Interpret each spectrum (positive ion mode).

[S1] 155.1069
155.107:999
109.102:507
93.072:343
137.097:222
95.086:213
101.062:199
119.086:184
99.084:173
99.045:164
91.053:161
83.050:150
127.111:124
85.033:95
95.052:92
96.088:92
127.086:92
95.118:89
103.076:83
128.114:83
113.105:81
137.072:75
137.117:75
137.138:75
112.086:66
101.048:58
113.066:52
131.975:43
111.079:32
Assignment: The ion is C9H15O2+. Likely class: Lactones. RT 213 s.
Fragment ions: 83.050 C5H7O+; 91.053 C7H7+; 93.072 C7H9+; 95.086 C7H11+; 99.045 C5H7O2+; 103.076 C5H11O2+; 109.102 C8H13+; 111.079 C7H11O+; 119.086 C9H11+; 127.111 C8H15O+; 137.097 C9H13O+; 155.107 C9H15O2+ precursor
Structure candidates for C9H14O2 [M+H]+, most likely first: 0.20 Octahydrocoumarin, trans-(-)-, O=C1CCC2CCCCC2O1; 0.10 6-but-3-enyloxan-2-one, C=CCCC1CCCC(=O)O1; 0.07 5-pent-4-enyloxolan-2-one, C=CCCCC1CCC(=O)O1; 0.04 5-[(Z)-pent-2-enyl]oxolan-2-one, CCC=CCC1CCC(=O)O1; 0.59 not listed

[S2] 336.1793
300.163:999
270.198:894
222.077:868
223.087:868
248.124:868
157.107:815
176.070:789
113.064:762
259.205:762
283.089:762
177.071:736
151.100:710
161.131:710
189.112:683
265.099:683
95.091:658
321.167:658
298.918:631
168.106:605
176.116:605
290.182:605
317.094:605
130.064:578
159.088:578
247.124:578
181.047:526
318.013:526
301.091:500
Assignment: No annotation. RT 220 s.

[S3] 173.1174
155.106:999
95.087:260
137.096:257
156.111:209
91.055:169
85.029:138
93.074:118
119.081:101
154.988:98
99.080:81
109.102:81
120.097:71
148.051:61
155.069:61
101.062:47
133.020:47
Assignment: Likely formula C9H16O3 ([M+H]+, ion C9H17O3+). RT 226 s.
Fragment ions: 85.029 C4H5O2+; 91.055 C7H7+; 95.087 C7H11+; 99.080 C6H11O+; 109.102 C8H13+; 137.096 C9H13O+; 155.106 C9H15O2+
Structure candidates for C9H16O3 [M+H]+, most likely first: 0.20 4-oxononanoic acid, CCCCCC(=O)CCC(=O)O; 0.06 6-(2-hydroxybutyl)oxan-2-one, CCC(O)CC1CCCC(=O)O1; 0.74 not listed

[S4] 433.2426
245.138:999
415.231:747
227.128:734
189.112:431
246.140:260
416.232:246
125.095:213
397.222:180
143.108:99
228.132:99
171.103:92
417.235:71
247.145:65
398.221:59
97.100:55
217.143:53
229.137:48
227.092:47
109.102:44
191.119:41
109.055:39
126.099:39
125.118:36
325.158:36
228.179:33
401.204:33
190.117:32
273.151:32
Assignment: Tentative composition C21H37O9+. RT 258 s.
Fragment ions: 97.100 C7H13+; 109.102 C8H13+; 125.095 C8H13O+; 143.108 C8H15O2+; 171.103 C9H15O3+; 189.112 C9H17O4+; 217.143 C11H21O4+; 227.092 C11H15O5+; 227.128 C12H19O4+; 245.138 C12H21O5+; 397.222 C21H33O7+; 415.231 C21H35O8+

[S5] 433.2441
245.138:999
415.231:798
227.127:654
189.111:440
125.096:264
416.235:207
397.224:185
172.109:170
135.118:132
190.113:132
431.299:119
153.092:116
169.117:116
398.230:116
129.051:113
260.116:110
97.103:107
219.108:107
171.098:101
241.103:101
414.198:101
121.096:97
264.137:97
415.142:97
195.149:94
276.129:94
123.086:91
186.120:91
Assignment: Tentative composition C21H37O9+. RT 259 s.
Fragment ions: 97.103 C7H13+; 125.096 C8H13O+; 135.118 C10H15+; 153.092 C9H13O2+; 189.111 C9H17O4+; 227.127 C12H19O4+; 245.138 C12H21O5+; 397.224 C21H33O7+; 415.231 C21H35O8+

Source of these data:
Source: Homo sapiens
MS platform: maXis
This injection: material: skin swab, chest; time: Week 10; clinical group: healthy; method: reverse phase C18, positive ESI, Maxis Impact II
Dataset: Lululemon clothes study
Keywords: clothes, beauty
